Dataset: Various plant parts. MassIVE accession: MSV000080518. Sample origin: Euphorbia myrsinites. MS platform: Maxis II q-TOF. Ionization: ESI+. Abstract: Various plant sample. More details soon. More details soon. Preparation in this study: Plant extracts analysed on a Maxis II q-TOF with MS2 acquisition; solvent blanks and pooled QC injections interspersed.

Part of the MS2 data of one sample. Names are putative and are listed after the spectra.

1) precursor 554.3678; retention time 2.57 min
95.0846,264 (C7H11+)
107.0850,271 (C8H11+)
109.1005,578 (C8H13+)
119.0852,204 (C9H11+)
121.1000,999
123.1155,256 (C9H15+)
133.1001,230
135.1159,215 (C10H15+)
147.1156,589 (C11H15+)
161.1307,255
163.1111,341 (C11H15O+)
165.1269,589 (C11H17O+)
181.1208,367 (C11H17O2+)
193.1219,268 (C12H17O2+)
485.3221,559
503.3337,584
519.3276,254 (C30H47O7+)
537.3402,722 (C30H49O8+)
2) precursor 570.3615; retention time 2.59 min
95.0839,326
105.0699,340 (C8H9+)
107.0847,604 (C8H11+)
109.0658,305
109.1007,999 (C8H13+)
119.0843,318 (C9H11+)
121.1020,525
123.1180,327
125.0965,719
133.1038,418
139.1111,896 (C9H15O+)
145.1030,554
149.0947,348 (C10H13O+)
157.0982,285
159.1163,296 (C12H15+)
259.1680,410 (C17H23O2+)
261.1480,393 (C16H21O3+)
501.3273,403 (C26H47NO8+•)
3) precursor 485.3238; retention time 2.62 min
109.0997,424 (C8H13+)
121.0990,175
133.0970,64
135.1171,91 (C10H15+)
137.0984,103
137.1330,74
147.1169,67 (C11H15+)
161.1333,58
175.1133,71
193.1219,103 (C12H17O2+)
303.1959,131
313.1774,75 (C20H25O3+)
329.2069,72
331.1884,108 (C20H27O4+)
449.3020,149 (C30H41O3+)
467.3136,999 (C30H43O4+)
468.3156,241
485.3249,520 (precursor)
4) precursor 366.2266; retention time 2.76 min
137.1313,93 (C10H17+)
145.1015,106
151.1124,77
269.1896,72 (C19H25O+)
271.1626,87
271.1750,91
285.1848,297 (C19H25O2+)
295.1684,118 (C20H23O2+)
303.1930,991 (C19H27O3+)
304.1972,145
313.1794,827 (C20H25O3+)
314.1819,82
317.2115,67
331.1897,999 (C20H27O4+)
332.1967,183 (C20H28O4+•)
349.1998,537 (C20H29O5+)
350.2074,107 (C20H30O5+•)
366.2215,213 (precursor)
5) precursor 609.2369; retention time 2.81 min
123.0089,139 (C3H4FO4+)
131.0855,109
173.0977,115
211.1084,107 (C7H16FN2O4+)
221.1331,99
223.1418,139 (C12H19N2O2+)
235.1463,102 (C18H19+)
251.1391,189
263.1419,572
264.1446,108
265.1549,256
266.1693,97 (C16H22F2N+)
281.1510,122
293.1511,999
294.1573,160
311.1614,418
415.1514,312
475.1784,99

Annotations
1 (554.3678): Likely formula C30H48O8 ([M+NH4]+, ion C30H52NO8+).
2 (570.3615): The ion is C30H52NO9+.
3 (485.3238): The ion is C30H45O5+.
4 (366.2266): Likely formula C20H28O5 ([M+NH4]+, ion C20H32NO5+).
5 (609.2369): Level 4: C33H34F2N2O7 | [M+H]+.
